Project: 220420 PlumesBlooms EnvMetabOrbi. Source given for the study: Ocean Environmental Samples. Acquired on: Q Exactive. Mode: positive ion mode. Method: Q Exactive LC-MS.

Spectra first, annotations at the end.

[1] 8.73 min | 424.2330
(83.049 4277) [C5H7O+]
(95.049 2834) [C6H7O+]
(107.086 2947) [C8H11+]
(119.085 2942) [C9H11+]
(143.071 2854) [C7H11O3+]
(157.101 2925) [C12H13+]
(171.117 2986) [C13H15+]
(177.091 3206) [C11H13O2+]
(187.112 3792) [C13H15O+]
(215.107 3572) [C14H15O2+]
(255.138 3972)
(269.154 4661)
(283.133 5244)
(287.164 4534) [C18H23O3+ (loss of C4H11NO4)]
(297.149 5151) [C19H21O3+ (loss of C3H13NO4)]
(301.144 3608)
(311.164 3013) [C20H23O3+ (loss of C2H11NO4)]
(315.160 4626) [C19H23O4+ (loss of C3H11NO3)]
(325.143 3057) [C20H21O4+ (loss of C2H13NO3)]
(329.175 6626) [C20H25O4+ (loss of C2H9NO3)]
(343.154 8154) [C20H23O5+ (loss of C2H11NO2)]
(343.191 3455) [C21H27O4+ (loss of CH7NO3)]
(347.186 4663) [C20H27O5+ (loss of C2H7NO2)]
(357.170 6460) [C21H25O5+ (loss of CH9NO2)]
(361.201 4080) [C21H29O5+ (loss of CH5NO2)]
(375.182 10000) [C21H27O6+ (loss of CH7NO)]
(389.195 7041)
(407.208 4106) [C22H31O7+ (loss of NH3)]
[2] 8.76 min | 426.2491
(93.070 3804) [C7H9+]
(95.086 4304) [C7H11+]
(107.086 3904) [C8H11+]
(109.065 3833) [C7H9O+]
(133.101 3962) [C10H13+]
(159.117 3755) [C12H15+]
(257.118 3594)
(257.154 3564)
(271.133 5107)
(285.149 6328)
(289.144 3521)
(299.128 4094)
(299.164 6714) [C19H23O3+ (loss of C3H13NO4)]
(313.144 3743) [C19H21O4+ (loss of C3H15NO3)]
(313.180 4038) [C20H25O3+ (loss of C2H11NO4)]
(317.139 3660)
(317.175 4028) [C19H25O4+ (loss of C3H11NO3)]
(327.159 3838) [C20H23O4+ (loss of C2H13NO3)]
(331.154 6016) [C19H23O5+ (loss of C3H13NO2)]
(331.191 5479) [C20H27O4+ (loss of C2H9NO3)]
(341.175 4194) [C21H25O4+ (loss of CH11NO3)]
(349.164 4421) [C19H25O6+ (loss of C3H11NO)]
(359.148 4766)
(359.186 10000) [C21H27O5+ (loss of CH9NO2)]
(377.155 6724)
(377.202 5986)
(391.167 4622)
(391.217 6372)
[3] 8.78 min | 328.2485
(81.070 495)
(95.086 505)
(98.096 317)
(99.080 459)
(123.080 468) [C8H11O+]
(140.107 2991) [C8H14NO+ (loss of C10H20O3)]
(141.091 472)
(158.118 10000) [C8H16NO2+ (loss of C10H18O2)]
(176.128 4333) [C8H18NO3+ (loss of C10H16O)]
(310.238 1078) [C18H32NO3+ (loss of H2O)]
(328.248 2827) [C18H34NO4+ (precursor)]

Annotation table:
1 (424.2330): C22H34NO7+; most likely C22H30O7 as [M+NH4]+. No structure assigned. Estimated probability 0.98.
2 (426.2491): C22H36NO7+; most likely C22H32O7 as [M+NH4]+. No structure assigned.
3 (328.2485): Level 3: C18H33NO4 | [M+H]+ | CC(C)CC1NC(=O)CCCCCCCC(C)OC(=O)CC1O or isomer
